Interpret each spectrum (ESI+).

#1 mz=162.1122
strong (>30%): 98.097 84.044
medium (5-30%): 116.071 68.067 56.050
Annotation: The ion is C7H16NO3+. Estimated probability 1.00. It comes off at 474 s. Energy setting: 40.
Annotated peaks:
116.071: C5H10NO2+ (loss of C2H6O)
98.097: C6H12N+ (loss of CH2O2 + H2O)
84.044: C4H6NO+ (loss of C3H10O2)
56.050: C3H6N+ (loss of C4H10O3)

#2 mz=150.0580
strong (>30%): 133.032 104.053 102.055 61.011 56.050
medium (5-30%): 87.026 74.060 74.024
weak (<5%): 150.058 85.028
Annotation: Level 2: Methionine | C5H11NO2S | [M+H]+ | CSCCC(N)C(=O)O. Compound class: Carboxylic acids and derivatives. It comes off at 475 s. Energy setting: 40.
Annotated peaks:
150.058: precursor
133.032: C5H9O2S+ (loss of NH3)
104.053: C4H10NS+ (loss of CH2O2)
102.055: C4H8NO2+ (loss of CH4S)
87.026: C4H7S+ (loss of CH5NO2)
85.028: C4H5O2+ (loss of CH7NS)
74.060: C3H8NO+ (loss of C2H4OS)
74.024: C2H4NO2+ (loss of C3H8S)
61.011: C2H5S+ (loss of C3H7NO2)
56.050: C3H6N+ (loss of C2H6O2S)

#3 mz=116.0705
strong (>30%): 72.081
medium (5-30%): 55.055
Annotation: The ion is C5H10NO2+. Estimated probability 1.00. It comes off at 479 s. Energy setting: 40.
Annotated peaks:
72.081: C4H10N+ (loss of CO2)
55.055: C4H7+ (loss of CH3NO2)

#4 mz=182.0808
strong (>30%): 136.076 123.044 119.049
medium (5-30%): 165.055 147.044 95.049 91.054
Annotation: Putatively Tyrosine (C9H11NO3, [M+H]+): NC(Cc1ccc(O)cc1)C(=O)O. Class: Carboxylic acids and derivatives. It comes off at 481 s. Energy setting: 40.
Annotated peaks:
165.055: C9H9O3+ (loss of NH3)
147.044: C9H7O2+ (loss of H2O + NH3)
136.076: C8H10NO+ (loss of CH2O2)
123.044: C7H7O2+ (loss of C2H5NO)
119.049: C8H7O+ (loss of CH5NO2)
95.049: C6H7O+ (loss of C3H5NO2)
91.054: C7H7+ (loss of C2H5NO3)

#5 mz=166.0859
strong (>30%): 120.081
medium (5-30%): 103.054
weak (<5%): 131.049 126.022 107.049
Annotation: [M+H]+ of C9H11NO2: Phenylalanine, NC(Cc1ccccc1)C(=O)O. Estimated probability 0.94. It comes off at 481 s. Energy setting: 40.
Possible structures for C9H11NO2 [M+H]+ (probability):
Phenylalanine, NC(Cc1ccccc1)C(=O)O, p=0.94
something else, p=0.06
Annotated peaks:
120.081: C8H10N+ phenylalanine immonium
103.054: C8H7+ (loss of CH5NO2)

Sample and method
Organism: Mus musculus
Mass spectrometer: Thermo Q Exactive Orbitrap
Study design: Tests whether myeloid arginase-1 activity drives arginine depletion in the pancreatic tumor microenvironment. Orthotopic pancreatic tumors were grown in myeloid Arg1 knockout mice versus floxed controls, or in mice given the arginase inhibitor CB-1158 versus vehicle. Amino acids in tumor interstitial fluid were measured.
Run details: material: tumor interstitial fluid (pancreatic ductal adenocarcinoma); genotype: myeloid Arg1 knockout (LysM-Cre; Arg1fl/fl); chromatography: HILIC; XBridge Amide (100 x 4.6mm,3.5um)
Data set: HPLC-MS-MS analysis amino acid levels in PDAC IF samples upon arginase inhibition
